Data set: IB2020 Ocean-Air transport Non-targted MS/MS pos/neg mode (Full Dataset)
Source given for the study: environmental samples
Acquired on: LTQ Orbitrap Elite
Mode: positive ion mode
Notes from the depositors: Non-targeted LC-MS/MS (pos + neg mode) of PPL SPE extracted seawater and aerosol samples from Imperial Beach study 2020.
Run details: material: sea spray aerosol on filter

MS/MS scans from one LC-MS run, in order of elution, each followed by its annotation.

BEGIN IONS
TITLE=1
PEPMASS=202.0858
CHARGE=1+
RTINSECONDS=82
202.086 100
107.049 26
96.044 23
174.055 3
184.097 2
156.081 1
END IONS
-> Best ion formula, uncertain: C12H12NO2+. Estimated probability 0.83.
Peak formulas, by exact mass: 96.044 = C5H6NO+; 107.049 = C7H7O+ loss of C5H5NO; 156.081 = C11H10N+ loss of CH2O2; 174.055 = C10H8NO2+ loss of C2H4; 202.086 = precursor

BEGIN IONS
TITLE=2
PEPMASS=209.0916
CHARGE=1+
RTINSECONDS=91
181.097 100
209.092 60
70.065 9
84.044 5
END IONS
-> Best ion formula, uncertain: C10H13N2O3+. Estimated probability 0.84.
Peak formulas, by exact mass: 70.065 = C4H8N+; 84.044 = C4H6NO+; 181.097 = C9H13N2O2+ loss of CO; 209.092 = precursor
Candidates, with the chance of each: Cyclo(Pro-Glu), O=C(O)CCC1NC(=O)C2CCCN2C1=O as [M+H-H2O]+ (49%); 1,7-diazatricyclo[7.3.0.03,7]dodecane-2,6,8-trione, O=C1C2CCC(=O)N2C(=O)C2CCCN12 as [M+H]+ (14%); not listed (37%)

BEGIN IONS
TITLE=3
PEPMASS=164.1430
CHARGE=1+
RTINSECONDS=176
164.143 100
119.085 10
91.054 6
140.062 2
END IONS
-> The ion is C11H18N+. Estimated probability 1.00.
Peak formulas, by exact mass: 91.054 = C7H7+ loss of C4H11N; 119.085 = C9H11+ loss of C2H7N; 164.143 = precursor

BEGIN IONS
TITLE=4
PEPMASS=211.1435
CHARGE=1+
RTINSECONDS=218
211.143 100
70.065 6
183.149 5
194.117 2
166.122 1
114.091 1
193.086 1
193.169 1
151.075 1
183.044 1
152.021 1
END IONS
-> Cyclo(proline-leucine), CC(C)CC1NC(=O)C2CCCN2C1=O or a close isomer (C11H18N2O2, [M+H]+). Estimated probability 0.97.
Peak formulas, by exact mass: 70.065 = C4H8N+; 114.091 = C6H12NO+ loss of C5H7NO; 151.075 = C9H11O2+ loss of C2H8N2; 166.122 = C10H16NO+ loss of CH3NO; 183.149 = C10H19N2O+ loss of CO; 194.117 = C11H16NO2+ loss of NH3; 211.143 = precursor
Candidates for C11H18N2O2 [M+H]+, with the chance of each: Cyclo(proline-leucine), CC(C)CC1NC(=O)C2CCCN2C1=O (97%); not listed (3%)

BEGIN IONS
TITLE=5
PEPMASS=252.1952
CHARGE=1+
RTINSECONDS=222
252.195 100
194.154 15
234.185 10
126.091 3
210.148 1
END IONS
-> The ion is C15H26NO2+. Estimated probability 1.00.
Peak formulas, by exact mass: 126.091 = C7H12NO+; 194.154 = C12H20NO+ loss of C3H6O; 210.148 = C12H20NO2+ loss of C3H6; 234.185 = C15H24NO+ loss of H2O; 252.195 = precursor

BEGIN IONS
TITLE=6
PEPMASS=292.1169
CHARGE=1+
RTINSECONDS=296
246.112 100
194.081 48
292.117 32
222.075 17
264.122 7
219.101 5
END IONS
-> The ion is C15H18NO5+. Estimated probability 1.00.
Peak formulas, by exact mass: 194.081 = C10H12NO3+ loss of C5H6O2; 219.101 = C13H15O3+ loss of C2H3NO2; 222.075 = C11H12NO4+ loss of C4H6O; 246.112 = C14H16NO3+ loss of CH2O2; 264.122 = C14H18NO4+ loss of CO; 292.117 = precursor

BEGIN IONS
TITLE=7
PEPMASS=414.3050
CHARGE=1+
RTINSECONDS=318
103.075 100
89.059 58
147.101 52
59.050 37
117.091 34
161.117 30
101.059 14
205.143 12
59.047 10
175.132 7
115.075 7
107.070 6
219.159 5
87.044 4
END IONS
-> C19H44NO8+; most likely C19H40O8 as [M+NH4]+. No structure assigned. Estimated probability 0.98.
Peak formulas, by exact mass: 59.050 = C3H7O+; 87.044 = C4H7O2+; 89.059 = C4H9O2+; 101.059 = C5H9O2+; 103.075 = C5H11O2+; 107.070 = C4H11O3+; 115.075 = C6H11O2+; 117.091 = C6H13O2+; 147.101 = C7H15O3+; 161.117 = C8H17O3+; 175.132 = C9H19O3+; 205.143 = C10H21O4+; 219.159 = C11H23O4+

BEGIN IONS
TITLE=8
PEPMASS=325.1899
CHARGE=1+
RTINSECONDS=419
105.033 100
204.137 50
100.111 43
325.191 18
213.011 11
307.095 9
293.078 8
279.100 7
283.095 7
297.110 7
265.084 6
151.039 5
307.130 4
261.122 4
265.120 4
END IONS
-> The ion is C20H25N2O2+. Estimated probability 0.99.
Peak formulas, by exact mass: 100.111 = C6H14N+; 105.033 = C7H5O+; 204.137 = C13H18NO+; 325.191 = precursor

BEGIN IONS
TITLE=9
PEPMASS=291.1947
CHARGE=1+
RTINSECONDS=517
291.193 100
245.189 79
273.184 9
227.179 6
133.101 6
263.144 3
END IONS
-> Level 3: related to the [M+H]+ ion of Steviol, C=C1CC23CCC4C(C)(C(=O)O)CCCC4(C)C2CCC1(O)C3, with -C2H4 (-28.0313 Da). Ion C18H27O3+, neutral C18H26O3. The scaffold is a hypothesis.
Peak formulas, by exact mass: 133.101 = C10H13+; 227.179 = C17H23+ loss of CH2O2 + H2O; 245.189 = C17H25O+ loss of CH2O2; 273.184 = C18H25O2+ loss of H2O; 291.193 = precursor

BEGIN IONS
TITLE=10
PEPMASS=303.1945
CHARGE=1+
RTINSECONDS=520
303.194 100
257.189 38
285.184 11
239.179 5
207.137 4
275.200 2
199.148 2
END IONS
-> The ion is C19H27O3+. Estimated probability 1.00.
Peak formulas, by exact mass: 199.148 = C15H19+; 207.137 = C13H19O2+ loss of C6H8O; 239.179 = C18H23+ loss of CH2O2 + H2O; 257.189 = C18H25O+ loss of CH2O2; 275.200 = C18H27O2+ loss of CO; 285.184 = C19H25O2+ loss of H2O; 303.194 = precursor

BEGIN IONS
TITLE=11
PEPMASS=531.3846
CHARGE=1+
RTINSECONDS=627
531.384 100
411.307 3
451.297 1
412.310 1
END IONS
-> C27H56NaO8+; most likely C27H56O8 as [M+Na]+. No structure assigned. Another ion of the same compound would help confirm this. Estimated probability 0.90.
Peak formulas, by exact mass: 411.307 = C22H44NaO5+; 531.384 = precursor

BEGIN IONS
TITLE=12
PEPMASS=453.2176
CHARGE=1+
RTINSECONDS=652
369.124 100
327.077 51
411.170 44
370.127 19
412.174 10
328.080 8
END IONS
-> C27H34O4P+; most likely C27H33O4P as [M+H]+. No structure assigned. Estimated probability 0.98.
Peak formulas, by exact mass: 327.077 = C18H16O4P+; 369.124 = C21H22O4P+ loss of C6H12; 411.170 = C24H28O4P+ loss of C3H6
Candidates for C27H33O4P [M+H]+, with the chance of each: Tris(4-isopropylphenyl) phosphate, CC(C)c1ccc(OP(=O)(Oc2ccc(C(C)C)cc2)Oc2ccc(C(C)C)cc2)cc1 (23%); Tris(2-isopropylphenyl) phosphate, CC(C)c1ccccc1OP(=O)(Oc1ccccc1C(C)C)Oc1ccccc1C(C)C (11%); not listed (66%)
